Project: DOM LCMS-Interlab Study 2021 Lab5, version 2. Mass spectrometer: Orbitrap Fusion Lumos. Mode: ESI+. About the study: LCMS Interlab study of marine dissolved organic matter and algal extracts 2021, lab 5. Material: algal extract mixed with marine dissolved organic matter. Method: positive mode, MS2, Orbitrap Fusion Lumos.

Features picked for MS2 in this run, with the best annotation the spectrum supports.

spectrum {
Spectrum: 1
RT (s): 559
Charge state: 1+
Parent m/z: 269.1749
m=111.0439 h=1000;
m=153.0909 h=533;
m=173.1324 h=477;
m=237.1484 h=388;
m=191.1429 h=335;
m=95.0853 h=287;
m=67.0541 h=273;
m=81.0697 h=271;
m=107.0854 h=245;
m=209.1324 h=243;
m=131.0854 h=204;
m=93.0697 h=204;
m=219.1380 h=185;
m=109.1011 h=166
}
Composition C15H25O4+; not identified further. (p = 1.00).
Annotated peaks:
67.0541 C5H7+
81.0697 C6H9+
93.0697 C7H9+
95.0853 C7H11+
107.0854 C8H11+
109.1011 C8H13+
111.0439 C6H7O2+
131.0854 C10H11+
153.0909 C9H13O2+
173.1324 C13H17+ (C2H8O4 lost)
191.1429 C13H19O+ (C2H6O3 lost)
219.1380 C14H19O2+ (CH6O2 lost)
237.1484 C14H21O3+ (CH4O lost)

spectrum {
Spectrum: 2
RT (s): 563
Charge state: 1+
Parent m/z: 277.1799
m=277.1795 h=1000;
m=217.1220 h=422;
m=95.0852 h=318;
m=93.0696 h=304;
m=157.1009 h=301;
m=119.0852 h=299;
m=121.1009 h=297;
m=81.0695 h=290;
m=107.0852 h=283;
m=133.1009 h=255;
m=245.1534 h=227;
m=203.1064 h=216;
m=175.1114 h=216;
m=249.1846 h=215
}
Composition C17H25O3+; not identified further. (p = 1.00).
Annotated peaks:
81.0695 C6H9+
93.0696 C7H9+
95.0852 C7H11+
107.0852 C8H11+
119.0852 C9H11+
121.1009 C9H13+
133.1009 C10H13+
157.1009 C12H13+
175.1114 C12H15O+
203.1064 C13H15O2+ (C4H10O lost)
217.1220 C14H17O2+ (C3H8O lost)
245.1534 C16H21O2+ (CH4O lost)
249.1846 C16H25O2+ (CO lost)
277.1795 precursor

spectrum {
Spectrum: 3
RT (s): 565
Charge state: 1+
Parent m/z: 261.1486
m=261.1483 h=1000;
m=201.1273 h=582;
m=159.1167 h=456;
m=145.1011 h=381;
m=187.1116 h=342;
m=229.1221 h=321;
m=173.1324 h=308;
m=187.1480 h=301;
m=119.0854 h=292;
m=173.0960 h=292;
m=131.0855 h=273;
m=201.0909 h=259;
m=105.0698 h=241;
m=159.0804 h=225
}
Composition C16H21O3+; not identified further. (p = 1.00).
Annotated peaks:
105.0698 C8H9+
119.0854 C9H11+
131.0855 C10H11+
145.1011 C11H13+
159.0804 C11H11O+
159.1167 C12H15+
173.0960 C12H13O+ (C4H8O2 lost)
173.1324 C13H17+ (C3H4O3 lost)
187.1116 C13H15O+ (C3H6O2 lost)
187.1480 C14H19+ (C2H2O3 lost)
201.0909 C13H13O2+ (C3H8O lost)
201.1273 C14H17O+ (C2H4O2 lost)
229.1221 C15H17O2+ (CH4O lost)
261.1483 precursor

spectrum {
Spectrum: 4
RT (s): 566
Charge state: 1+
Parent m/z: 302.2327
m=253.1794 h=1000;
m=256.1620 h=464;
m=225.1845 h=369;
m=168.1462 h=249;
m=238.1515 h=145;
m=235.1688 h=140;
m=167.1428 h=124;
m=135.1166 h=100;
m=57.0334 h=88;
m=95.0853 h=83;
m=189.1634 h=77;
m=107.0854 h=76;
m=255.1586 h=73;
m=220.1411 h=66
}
Ion C16H32NO4+, likely [M+NH4]+ of C16H28O4; structure open. (p = 0.98).
Annotated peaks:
57.0334 C3H5O+
95.0853 C7H11+
107.0854 C8H11+
135.1166 C10H15+
167.1428 C11H19O+
189.1634 C14H21+
225.1845 C14H25O2+ (C2H7NO2 lost)
235.1688 C15H23O2+ (CH9NO2 lost)
253.1794 C15H25O3+ (CH7NO lost)

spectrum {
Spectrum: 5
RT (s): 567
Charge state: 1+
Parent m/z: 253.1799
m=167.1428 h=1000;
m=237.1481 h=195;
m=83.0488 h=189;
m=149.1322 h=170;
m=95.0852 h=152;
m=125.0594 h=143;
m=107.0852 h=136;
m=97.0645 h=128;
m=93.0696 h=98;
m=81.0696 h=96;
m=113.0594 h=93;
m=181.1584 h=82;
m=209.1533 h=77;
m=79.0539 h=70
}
Composition C15H25O3+; not identified further. (p = 0.99) Co-elutes with 4, which gives this ion as a fragment: possibly formed in the source.
Annotated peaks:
79.0539 C6H7+
81.0696 C6H9+
83.0488 C5H7O+
93.0696 C7H9+
95.0852 C7H11+
97.0645 C6H9O+
107.0852 C8H11+
113.0594 C6H9O2+
125.0594 C7H9O2+
149.1322 C11H17+
167.1428 C11H19O+ (C4H6O2 lost)
181.1584 C12H21O+ (C3H4O2 lost)
209.1533 C13H21O2+ (C2H4O lost)
237.1481 C14H21O3+ (CH4 lost)

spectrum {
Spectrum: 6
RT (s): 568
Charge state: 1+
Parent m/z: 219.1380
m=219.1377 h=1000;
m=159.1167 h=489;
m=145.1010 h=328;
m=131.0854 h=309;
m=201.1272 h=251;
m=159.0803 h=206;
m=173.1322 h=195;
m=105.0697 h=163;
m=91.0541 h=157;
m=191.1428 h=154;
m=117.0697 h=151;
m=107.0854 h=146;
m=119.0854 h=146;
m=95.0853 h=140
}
Composition C14H19O2+; not identified further. (p = 0.99).
Annotated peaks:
91.0541 C7H7+
95.0853 C7H11+
105.0697 C8H9+
107.0854 C8H11+
117.0697 C9H9+
119.0854 C9H11+
131.0854 C10H11+ (C4H8O2 lost)
145.1010 C11H13+ (C3H6O2 lost)
159.0803 C11H11O+ (C3H8O lost)
159.1167 C12H15+ (C2H4O2 lost)
173.1322 C13H17+ (CH2O2 lost)
191.1428 C13H19O+ (CO lost)
201.1272 C14H17O+ (H2O lost)
219.1377 precursor

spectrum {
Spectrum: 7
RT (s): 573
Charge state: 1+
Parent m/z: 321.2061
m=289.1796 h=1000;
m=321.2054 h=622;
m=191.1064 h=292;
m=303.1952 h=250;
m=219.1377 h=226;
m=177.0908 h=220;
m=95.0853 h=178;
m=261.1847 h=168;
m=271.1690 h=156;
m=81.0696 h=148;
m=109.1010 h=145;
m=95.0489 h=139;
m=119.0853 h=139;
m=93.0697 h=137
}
Composition C19H29O4+; not identified further. (p = 1.00).
Annotated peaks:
81.0696 C6H9+
93.0697 C7H9+
95.0489 C6H7O+
95.0853 C7H11+
109.1010 C8H13+
119.0853 C9H11+
177.0908 C11H13O2+
191.1064 C12H15O2+
219.1377 C14H19O2+
261.1847 C17H25O2+ (C2H4O2 lost)
271.1690 C18H23O2+ (CH6O2 lost)
289.1796 C18H25O3+ (CH4O lost)
303.1952 C19H27O3+ (H2O lost)
321.2054 precursor

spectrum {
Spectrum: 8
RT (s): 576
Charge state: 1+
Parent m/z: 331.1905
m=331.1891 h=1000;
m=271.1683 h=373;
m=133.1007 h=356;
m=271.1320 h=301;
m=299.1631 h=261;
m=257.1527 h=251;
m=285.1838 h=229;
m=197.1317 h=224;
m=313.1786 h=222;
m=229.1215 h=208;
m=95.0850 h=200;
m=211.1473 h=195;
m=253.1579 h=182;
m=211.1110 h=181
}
Composition C20H27O4+; not identified further. (p = 1.00).
Annotated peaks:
95.0850 C7H11+
133.1007 C10H13+
197.1317 C15H17+
211.1110 C15H15O+
211.1473 C16H19+
229.1215 C15H17O2+
253.1579 C18H21O+ (C2H6O3 lost)
257.1527 C17H21O2+ (C3H6O2 lost)
271.1320 C17H19O3+ (C3H8O lost)
271.1683 C18H23O2+ (C2H4O2 lost)
285.1838 C19H25O2+ (CH2O2 lost)
299.1631 C19H23O3+ (CH4O lost)
313.1786 C20H25O3+ (H2O lost)
331.1891 precursor

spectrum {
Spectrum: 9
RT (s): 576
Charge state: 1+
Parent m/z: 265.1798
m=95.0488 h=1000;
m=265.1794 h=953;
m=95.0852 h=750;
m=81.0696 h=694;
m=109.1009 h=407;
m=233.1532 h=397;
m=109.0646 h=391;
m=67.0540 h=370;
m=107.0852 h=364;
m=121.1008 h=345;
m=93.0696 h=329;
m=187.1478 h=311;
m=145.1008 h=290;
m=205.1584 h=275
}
Composition C16H25O3+; not identified further. (p = 1.00).
Annotated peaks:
67.0540 C5H7+
81.0696 C6H9+
93.0696 C7H9+
95.0488 C6H7O+
95.0852 C7H11+
107.0852 C8H11+
109.0646 C7H9O+
109.1009 C8H13+
121.1008 C9H13+
145.1008 C11H13+
187.1478 C14H19+ (C2H6O3 lost)
205.1584 C14H21O+ (C2H4O2 lost)
233.1532 C15H21O2+ (CH4O lost)
265.1794 precursor

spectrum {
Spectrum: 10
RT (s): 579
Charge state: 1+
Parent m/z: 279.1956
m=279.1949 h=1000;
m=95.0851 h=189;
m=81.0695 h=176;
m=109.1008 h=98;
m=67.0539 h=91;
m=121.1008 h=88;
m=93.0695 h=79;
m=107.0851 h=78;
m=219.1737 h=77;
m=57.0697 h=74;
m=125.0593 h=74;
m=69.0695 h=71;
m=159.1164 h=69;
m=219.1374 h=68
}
Composition C17H27O3+; not identified further. (p = 0.99).
Annotated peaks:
57.0697 C4H9+
67.0539 C5H7+
69.0695 C5H9+
81.0695 C6H9+
93.0695 C7H9+
95.0851 C7H11+
107.0851 C8H11+
109.1008 C8H13+
121.1008 C9H13+
125.0593 C7H9O2+
159.1164 C12H15+
219.1374 C14H19O2+ (C3H8O lost)
219.1737 C15H23O+ (C2H4O2 lost)
279.1949 precursor

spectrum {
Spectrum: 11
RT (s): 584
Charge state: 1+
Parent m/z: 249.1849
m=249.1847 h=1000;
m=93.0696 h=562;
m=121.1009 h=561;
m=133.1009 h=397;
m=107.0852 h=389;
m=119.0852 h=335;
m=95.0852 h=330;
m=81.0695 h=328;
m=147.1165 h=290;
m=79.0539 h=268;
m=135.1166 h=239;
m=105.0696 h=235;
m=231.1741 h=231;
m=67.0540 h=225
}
Composition C16H25O2+; not identified further. (p = 1.00).
Annotated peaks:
67.0540 C5H7+
79.0539 C6H7+
81.0695 C6H9+
93.0696 C7H9+
95.0852 C7H11+
105.0696 C8H9+
107.0852 C8H11+
119.0852 C9H11+
121.1009 C9H13+
133.1009 C10H13+
135.1166 C10H15+
147.1165 C11H15+
231.1741 C16H23O+ (H2O lost)
249.1847 precursor

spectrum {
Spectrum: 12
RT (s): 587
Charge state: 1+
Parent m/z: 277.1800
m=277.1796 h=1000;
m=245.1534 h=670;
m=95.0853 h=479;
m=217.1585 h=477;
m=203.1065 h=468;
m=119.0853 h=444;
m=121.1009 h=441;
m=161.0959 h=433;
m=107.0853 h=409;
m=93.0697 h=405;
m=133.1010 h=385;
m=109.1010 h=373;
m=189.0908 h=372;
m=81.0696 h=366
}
Composition C17H25O3+; not identified further. (p = 1.00).
Annotated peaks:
81.0696 C6H9+
93.0697 C7H9+
95.0853 C7H11+
107.0853 C8H11+
109.1010 C8H13+
119.0853 C9H11+
121.1009 C9H13+
133.1010 C10H13+
161.0959 C11H13O+
189.0908 C12H13O2+ (C5H12O lost)
203.1065 C13H15O2+ (C4H10O lost)
217.1585 C15H21O+ (C2H4O2 lost)
245.1534 C16H21O2+ (CH4O lost)
277.1796 precursor

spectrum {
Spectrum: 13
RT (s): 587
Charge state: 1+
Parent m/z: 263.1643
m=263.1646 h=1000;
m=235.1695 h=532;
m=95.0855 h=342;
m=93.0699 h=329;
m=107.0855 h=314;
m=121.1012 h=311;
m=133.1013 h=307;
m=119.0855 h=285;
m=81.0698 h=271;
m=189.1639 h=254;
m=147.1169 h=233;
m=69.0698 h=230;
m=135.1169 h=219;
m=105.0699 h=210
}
Composition C16H23O3+; not identified further. (p = 1.00).
Annotated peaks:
69.0698 C5H9+
81.0698 C6H9+
93.0699 C7H9+
95.0855 C7H11+
105.0699 C8H9+
107.0855 C8H11+
119.0855 C9H11+
121.1012 C9H13+
133.1013 C10H13+
135.1169 C10H15+
147.1169 C11H15+
189.1639 C14H21+ (C2H2O3 lost)
235.1695 C15H23O2+ (CO lost)
263.1646 precursor

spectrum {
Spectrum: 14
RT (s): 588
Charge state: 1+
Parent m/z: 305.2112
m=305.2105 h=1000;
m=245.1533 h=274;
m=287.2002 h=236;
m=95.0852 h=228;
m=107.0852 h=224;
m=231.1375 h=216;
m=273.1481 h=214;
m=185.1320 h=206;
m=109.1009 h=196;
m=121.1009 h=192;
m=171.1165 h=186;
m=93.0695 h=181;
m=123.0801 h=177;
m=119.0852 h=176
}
Composition C19H29O3+; not identified further. (p = 1.00).
Annotated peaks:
93.0695 C7H9+
95.0852 C7H11+
107.0852 C8H11+
109.1009 C8H13+
119.0852 C9H11+
121.1009 C9H13+
123.0801 C8H11O+
171.1165 C13H15+
185.1320 C14H17+
231.1375 C15H19O2+ (C4H10O lost)
245.1533 C16H21O2+ (C3H8O lost)
287.2002 C19H27O2+ (H2O lost)
305.2105 precursor

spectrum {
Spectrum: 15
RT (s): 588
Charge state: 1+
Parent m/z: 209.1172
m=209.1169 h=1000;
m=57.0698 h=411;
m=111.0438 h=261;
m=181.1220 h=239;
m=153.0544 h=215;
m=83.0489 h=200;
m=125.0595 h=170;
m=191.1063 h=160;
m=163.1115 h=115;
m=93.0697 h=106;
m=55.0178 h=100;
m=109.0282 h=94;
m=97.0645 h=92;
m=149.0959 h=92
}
Composition C12H17O3+; not identified further. (p = 1.00).
Annotated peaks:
55.0178 C3H3O+
57.0698 C4H9+
83.0489 C5H7O+
93.0697 C7H9+
97.0645 C6H9O+
109.0282 C6H5O2+
111.0438 C6H7O2+ (C6H10O lost)
125.0595 C7H9O2+ (C5H8O lost)
149.0959 C10H13O+ (C2H4O2 lost)
153.0544 C8H9O3+ (C4H8 lost)
163.1115 C11H15O+ (CH2O2 lost)
181.1220 C11H17O2+ (CO lost)
191.1063 C12H15O2+ (H2O lost)
209.1169 precursor

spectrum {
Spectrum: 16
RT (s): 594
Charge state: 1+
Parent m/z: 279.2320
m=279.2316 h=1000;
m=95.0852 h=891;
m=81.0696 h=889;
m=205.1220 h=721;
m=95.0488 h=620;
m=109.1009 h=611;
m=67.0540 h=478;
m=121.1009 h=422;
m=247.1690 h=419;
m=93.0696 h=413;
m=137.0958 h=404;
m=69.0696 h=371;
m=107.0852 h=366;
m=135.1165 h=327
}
Composition C18H31O2+; not identified further. (p = 1.00).
Annotated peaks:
67.0540 C5H7+
69.0696 C5H9+
81.0696 C6H9+
93.0696 C7H9+
95.0488 C6H7O+
95.0852 C7H11+
107.0852 C8H11+
109.1009 C8H13+
121.1009 C9H13+
135.1165 C10H15+
137.0958 C9H13O+
279.2316 precursor

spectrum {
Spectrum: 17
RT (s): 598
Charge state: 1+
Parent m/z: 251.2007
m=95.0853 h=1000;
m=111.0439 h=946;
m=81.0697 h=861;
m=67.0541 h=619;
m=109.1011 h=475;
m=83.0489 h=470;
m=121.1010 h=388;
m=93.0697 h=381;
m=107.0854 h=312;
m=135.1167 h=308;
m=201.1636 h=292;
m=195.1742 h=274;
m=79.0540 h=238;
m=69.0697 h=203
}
Composition C16H27O2+; not identified further. (p = 1.00).
Annotated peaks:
67.0541 C5H7+
69.0697 C5H9+
79.0540 C6H7+
81.0697 C6H9+
83.0489 C5H7O+
93.0697 C7H9+
95.0853 C7H11+
107.0854 C8H11+
109.1011 C8H13+
111.0439 C6H7O2+
121.1010 C9H13+
135.1167 C10H15+
195.1742 C13H23O+ (C3H4O lost)
201.1636 C15H21+ (CH6O2 lost)

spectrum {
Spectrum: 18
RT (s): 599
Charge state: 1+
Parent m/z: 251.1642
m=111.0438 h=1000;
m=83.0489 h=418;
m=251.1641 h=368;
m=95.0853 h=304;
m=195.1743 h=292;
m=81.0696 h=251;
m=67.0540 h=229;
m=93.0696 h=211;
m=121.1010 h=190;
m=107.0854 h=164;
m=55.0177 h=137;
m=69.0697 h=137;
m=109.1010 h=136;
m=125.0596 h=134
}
Composition C15H23O3+; not identified further. (p = 1.00).
Annotated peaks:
55.0177 C3H3O+
67.0540 C5H7+
69.0697 C5H9+
81.0696 C6H9+
83.0489 C5H7O+
93.0696 C7H9+
95.0853 C7H11+
107.0854 C8H11+
109.1010 C8H13+
111.0438 C6H7O2+
121.1010 C9H13+
125.0596 C7H9O2+
195.1743 C13H23O+ (C2O2 lost)
251.1641 precursor

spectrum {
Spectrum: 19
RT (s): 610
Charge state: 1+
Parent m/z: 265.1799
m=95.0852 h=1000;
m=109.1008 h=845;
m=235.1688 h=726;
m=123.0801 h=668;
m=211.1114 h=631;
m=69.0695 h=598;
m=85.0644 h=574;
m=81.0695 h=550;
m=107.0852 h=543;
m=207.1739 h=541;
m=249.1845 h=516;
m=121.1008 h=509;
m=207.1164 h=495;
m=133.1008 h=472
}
Composition C16H25O3+; not identified further. (p = 0.99).
Annotated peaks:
69.0695 C5H9+
81.0695 C6H9+
85.0644 C5H9O+
95.0852 C7H11+
107.0852 C8H11+
109.1008 C8H13+
121.1008 C9H13+
123.0801 C8H11O+
133.1008 C10H13+
207.1739 C14H23O+ (C2H2O2 lost)
235.1688 C15H23O2+ (CH2O lost)

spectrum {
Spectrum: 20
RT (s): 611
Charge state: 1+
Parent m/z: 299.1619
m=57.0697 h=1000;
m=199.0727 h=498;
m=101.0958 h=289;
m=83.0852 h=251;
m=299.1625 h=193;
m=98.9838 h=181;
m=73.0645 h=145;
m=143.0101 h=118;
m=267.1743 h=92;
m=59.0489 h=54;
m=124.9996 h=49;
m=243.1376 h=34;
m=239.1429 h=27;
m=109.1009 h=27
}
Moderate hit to Bis(2-butoxyethyl) hydrogen phosphate, CCCCOCCOP(=O)(O)OCCOCCCC; C12H27O6P as [M+H]+. The formula is firmer than the structure.
Annotated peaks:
57.0697 C4H9+
59.0489 C3H7O+
83.0852 C6H11+
98.9838 H4O4P+
101.0958 C6H13O+
143.0101 C2H8O5P+
199.0727 C6H16O5P+
299.1625 precursor

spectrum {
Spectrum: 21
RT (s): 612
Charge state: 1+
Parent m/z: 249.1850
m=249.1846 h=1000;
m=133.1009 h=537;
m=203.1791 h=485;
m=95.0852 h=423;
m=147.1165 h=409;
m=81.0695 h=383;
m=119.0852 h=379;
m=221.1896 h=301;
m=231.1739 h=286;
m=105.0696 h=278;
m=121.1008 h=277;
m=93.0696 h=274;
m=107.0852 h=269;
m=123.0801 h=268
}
Composition C16H25O2+; not identified further. (p = 1.00).
Annotated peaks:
81.0695 C6H9+
93.0696 C7H9+
95.0852 C7H11+
105.0696 C8H9+
107.0852 C8H11+
119.0852 C9H11+
121.1008 C9H13+
123.0801 C8H11O+
133.1009 C10H13+
147.1165 C11H15+
203.1791 C15H23+ (CH2O2 lost)
221.1896 C15H25O+ (CO lost)
231.1739 C16H23O+ (H2O lost)
249.1846 precursor

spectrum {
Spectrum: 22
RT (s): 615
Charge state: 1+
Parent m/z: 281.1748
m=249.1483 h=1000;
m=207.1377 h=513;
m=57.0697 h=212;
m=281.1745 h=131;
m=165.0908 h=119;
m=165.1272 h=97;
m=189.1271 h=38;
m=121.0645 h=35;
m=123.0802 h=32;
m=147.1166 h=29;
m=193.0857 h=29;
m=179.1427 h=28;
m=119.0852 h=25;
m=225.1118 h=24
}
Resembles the [M+H]+ spectrum of Methyl jasmonate (CCC=CCC1C(=O)CCC1CC(=O)OC, m/z 225.1485); the precursor differs by +C3H4O. So [M+H]+ of C16H24O4. The scaffold is a hypothesis.
Annotated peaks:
57.0697 C4H9+
119.0852 C9H11+
123.0802 C8H11O+
147.1166 C11H15+
165.0908 C10H13O2+
165.1272 C11H17O+
179.1427 C12H19O+
189.1271 C13H17O+ (C3H8O3 lost)
193.0857 C11H13O3+ (C5H12O lost)
207.1377 C13H19O2+ (C3H6O2 lost)
225.1118 C12H17O4+ (C4H8 lost)
249.1483 C15H21O3+ (CH4O lost)
281.1745 precursor

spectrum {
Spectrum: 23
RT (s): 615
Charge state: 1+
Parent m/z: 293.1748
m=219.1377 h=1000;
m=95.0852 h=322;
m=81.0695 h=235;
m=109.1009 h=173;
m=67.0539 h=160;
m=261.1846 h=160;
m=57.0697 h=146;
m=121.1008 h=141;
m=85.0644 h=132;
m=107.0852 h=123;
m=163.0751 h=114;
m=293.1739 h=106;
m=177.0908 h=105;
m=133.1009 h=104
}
Composition C17H25O4+; not identified further. (p = 1.00).
Annotated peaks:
57.0697 C4H9+
67.0539 C5H7+
81.0695 C6H9+
85.0644 C5H9O+
95.0852 C7H11+
107.0852 C8H11+
109.1009 C8H13+
121.1008 C9H13+
133.1009 C10H13+
163.0751 C10H11O2+
177.0908 C11H13O2+
219.1377 C14H19O2+ (C3H6O2 lost)
293.1739 precursor

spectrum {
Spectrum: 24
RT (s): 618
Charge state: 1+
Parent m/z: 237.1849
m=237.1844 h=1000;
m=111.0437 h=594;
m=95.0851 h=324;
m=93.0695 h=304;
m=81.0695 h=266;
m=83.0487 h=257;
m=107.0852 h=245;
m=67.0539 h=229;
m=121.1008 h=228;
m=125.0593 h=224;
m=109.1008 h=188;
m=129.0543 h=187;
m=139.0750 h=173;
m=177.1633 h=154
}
Composition C15H25O2+; not identified further. (p = 1.00).
Annotated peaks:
67.0539 C5H7+
81.0695 C6H9+
83.0487 C5H7O+
93.0695 C7H9+
95.0851 C7H11+
107.0852 C8H11+
109.1008 C8H13+
111.0437 C6H7O2+
121.1008 C9H13+
125.0593 C7H9O2+
139.0750 C8H11O2+ (C7H14 lost)
177.1633 C13H21+ (C2H4O2 lost)
237.1844 precursor

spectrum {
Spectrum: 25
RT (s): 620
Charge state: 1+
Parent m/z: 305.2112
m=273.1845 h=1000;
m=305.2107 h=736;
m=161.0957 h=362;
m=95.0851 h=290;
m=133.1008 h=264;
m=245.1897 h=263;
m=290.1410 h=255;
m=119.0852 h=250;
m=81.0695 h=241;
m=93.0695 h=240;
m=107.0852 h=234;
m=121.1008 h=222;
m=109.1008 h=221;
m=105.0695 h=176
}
Composition C19H29O3+; not identified further. (p = 1.00).
Candidates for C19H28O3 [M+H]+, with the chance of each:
CCC=CC=C1C(=O)C=CC1CCCCCCCC(=O)OC 0.20
not listed 0.80
Annotated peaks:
81.0695 C6H9+
93.0695 C7H9+
95.0851 C7H11+
105.0695 C8H9+
107.0852 C8H11+
109.1008 C8H13+
119.0852 C9H11+
121.1008 C9H13+
133.1008 C10H13+
161.0957 C11H13O+
245.1897 C17H25O+ (C2H4O2 lost)
273.1845 C18H25O2+ (CH4O lost)
305.2107 precursor

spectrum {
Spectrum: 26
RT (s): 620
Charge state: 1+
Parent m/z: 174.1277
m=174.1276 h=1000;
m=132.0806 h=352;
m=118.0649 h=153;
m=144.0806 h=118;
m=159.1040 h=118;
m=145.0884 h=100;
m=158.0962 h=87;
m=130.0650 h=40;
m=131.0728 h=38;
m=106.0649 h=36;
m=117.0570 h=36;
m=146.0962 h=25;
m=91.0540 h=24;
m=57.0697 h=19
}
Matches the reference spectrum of 2,2,4-Trimethyl-1,2-dihydroquinoline. Formula C12H15N, ion [M+H]+, structure CC1=CC(C)(C)Nc2ccccc21. Class: Quinolines and derivatives.
Annotated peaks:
57.0697 C4H9+
91.0540 C7H7+ (C5H9N lost)
106.0649 C7H8N+ (C5H8 lost)
117.0570 C8H7N+•
118.0649 C8H8N+ (C4H8 lost)
130.0650 C9H8N+ (C3H8 lost)
131.0728 C9H9N+•
132.0806 C9H10N+ (C3H6 lost)
144.0806 C10H10N+ (C2H6 lost)
145.0884 C10H11N+•
146.0962 C10H12N+ (C2H4 lost)
158.0962 C11H12N+ (CH4 lost)
159.1040 C11H13N+•
174.1276 precursor

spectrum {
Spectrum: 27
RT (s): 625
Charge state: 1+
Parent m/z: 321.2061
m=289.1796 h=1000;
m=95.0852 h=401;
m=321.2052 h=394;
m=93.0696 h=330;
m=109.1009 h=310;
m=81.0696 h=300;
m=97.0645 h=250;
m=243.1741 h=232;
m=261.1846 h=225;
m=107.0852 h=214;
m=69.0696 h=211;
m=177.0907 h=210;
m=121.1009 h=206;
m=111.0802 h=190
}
Composition C19H29O4+; not identified further. (p = 1.00).
Annotated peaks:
69.0696 C5H9+
81.0696 C6H9+
93.0696 C7H9+
95.0852 C7H11+
97.0645 C6H9O+
107.0852 C8H11+
109.1009 C8H13+
111.0802 C7H11O+
121.1009 C9H13+
177.0907 C11H13O2+
243.1741 C17H23O+ (C2H6O3 lost)
261.1846 C17H25O2+ (C2H4O2 lost)
289.1796 C18H25O3+ (CH4O lost)
321.2052 precursor

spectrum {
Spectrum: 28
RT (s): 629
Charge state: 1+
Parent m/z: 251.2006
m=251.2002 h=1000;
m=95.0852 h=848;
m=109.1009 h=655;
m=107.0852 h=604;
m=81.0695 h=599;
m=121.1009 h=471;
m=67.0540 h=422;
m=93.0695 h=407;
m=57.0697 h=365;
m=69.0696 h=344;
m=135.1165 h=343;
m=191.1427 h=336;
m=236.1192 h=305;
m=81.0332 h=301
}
Composition C16H27O2+; not identified further. (p = 1.00).
Annotated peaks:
57.0697 C4H9+
67.0540 C5H7+
69.0696 C5H9+
81.0332 C5H5O+
81.0695 C6H9+
93.0695 C7H9+
95.0852 C7H11+
107.0852 C8H11+
109.1009 C8H13+
121.1009 C9H13+
135.1165 C10H15+
191.1427 C13H19O+ (C3H8O lost)
251.2002 precursor

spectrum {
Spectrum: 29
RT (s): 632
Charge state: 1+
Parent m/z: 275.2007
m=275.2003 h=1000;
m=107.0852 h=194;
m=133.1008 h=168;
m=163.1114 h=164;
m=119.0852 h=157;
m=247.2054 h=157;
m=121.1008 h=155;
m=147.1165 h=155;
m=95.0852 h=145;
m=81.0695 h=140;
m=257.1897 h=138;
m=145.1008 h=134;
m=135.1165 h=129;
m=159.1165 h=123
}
Composition C18H27O2+; not identified further. Class: Fatty Acyls. (p = 1.00).
Annotated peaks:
81.0695 C6H9+
95.0852 C7H11+
107.0852 C8H11+
119.0852 C9H11+
121.1008 C9H13+
133.1008 C10H13+
135.1165 C10H15+
145.1008 C11H13+
147.1165 C11H15+
159.1165 C12H15+
163.1114 C11H15O+
247.2054 C17H27O+ (CO lost)
257.1897 C18H25O+ (H2O lost)
275.2003 precursor

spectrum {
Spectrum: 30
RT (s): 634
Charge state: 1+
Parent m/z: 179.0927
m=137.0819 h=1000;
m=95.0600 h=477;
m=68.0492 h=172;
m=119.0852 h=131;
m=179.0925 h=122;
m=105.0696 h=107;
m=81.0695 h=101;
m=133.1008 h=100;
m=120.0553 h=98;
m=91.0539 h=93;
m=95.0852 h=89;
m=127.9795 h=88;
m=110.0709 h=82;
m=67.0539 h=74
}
Composition C8H11N4O+; not identified further. (p = 0.99).
Annotated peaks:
67.0539 C5H7+
68.0492 C4H6N+
81.0695 C6H9+ (C2H2N4O lost)
95.0600 C5H7N2+ (C3H4N2O lost)
110.0709 C5H8N3+ (C3H3NO lost)
120.0553 C6H6N3+ (C2H5NO lost)
137.0819 C6H9N4+ (C2H2O lost)
179.0925 precursor

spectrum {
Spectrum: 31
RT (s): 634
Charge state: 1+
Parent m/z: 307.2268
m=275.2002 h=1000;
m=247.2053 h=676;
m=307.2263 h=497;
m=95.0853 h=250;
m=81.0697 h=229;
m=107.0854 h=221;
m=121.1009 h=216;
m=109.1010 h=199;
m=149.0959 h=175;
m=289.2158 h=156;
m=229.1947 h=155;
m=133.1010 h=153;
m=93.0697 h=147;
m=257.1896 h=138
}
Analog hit: FA 18:2;O3 | [M+H-2H2O]+ | delta +14.0157 | +CH2. That gives C19H31O3+. Suggests one more CH2 (methylated form or homolog). Treat the relationship as a lead only.
Annotated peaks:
81.0697 C6H9+
93.0697 C7H9+
95.0853 C7H11+
107.0854 C8H11+
109.1010 C8H13+
121.1009 C9H13+
133.1010 C10H13+
149.0959 C10H13O+
229.1947 C17H25+ (C2H6O3 lost)
247.2053 C17H27O+ (C2H4O2 lost)
257.1896 C18H25O+ (CH6O2 lost)
275.2002 C18H27O2+ (CH4O lost)
289.2158 C19H29O2+ (H2O lost)
307.2263 precursor

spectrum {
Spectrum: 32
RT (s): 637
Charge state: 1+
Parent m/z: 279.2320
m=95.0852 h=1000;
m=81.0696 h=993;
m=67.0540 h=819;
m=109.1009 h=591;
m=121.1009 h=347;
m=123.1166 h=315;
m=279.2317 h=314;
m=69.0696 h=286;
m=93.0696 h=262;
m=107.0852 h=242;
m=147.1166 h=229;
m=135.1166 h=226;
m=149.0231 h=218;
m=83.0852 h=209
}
Composition C18H31O2+; not identified further. Class: Fatty Acyls. (p = 1.00).
Annotated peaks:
67.0540 C5H7+
69.0696 C5H9+
81.0696 C6H9+
83.0852 C6H11+
93.0696 C7H9+
95.0852 C7H11+
107.0852 C8H11+
109.1009 C8H13+
121.1009 C9H13+
123.1166 C9H15+
135.1166 C10H15+
147.1166 C11H15+
279.2317 precursor

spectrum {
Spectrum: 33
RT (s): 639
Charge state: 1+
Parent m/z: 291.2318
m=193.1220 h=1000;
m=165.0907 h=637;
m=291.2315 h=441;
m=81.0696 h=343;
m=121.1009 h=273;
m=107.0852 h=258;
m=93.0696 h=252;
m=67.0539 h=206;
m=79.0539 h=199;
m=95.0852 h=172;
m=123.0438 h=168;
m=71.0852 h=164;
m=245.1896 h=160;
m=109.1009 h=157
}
Composition C19H31O2+; not identified further. (p = 1.00).
Annotated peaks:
67.0539 C5H7+
71.0852 C5H11+
79.0539 C6H7+
81.0696 C6H9+
93.0696 C7H9+
95.0852 C7H11+
107.0852 C8H11+
109.1009 C8H13+
121.1009 C9H13+
123.0438 C7H7O2+
165.0907 C10H13O2+
193.1220 C12H17O2+ (C7H14 lost)
245.1896 C17H25O+ (C2H6O lost)
291.2315 precursor
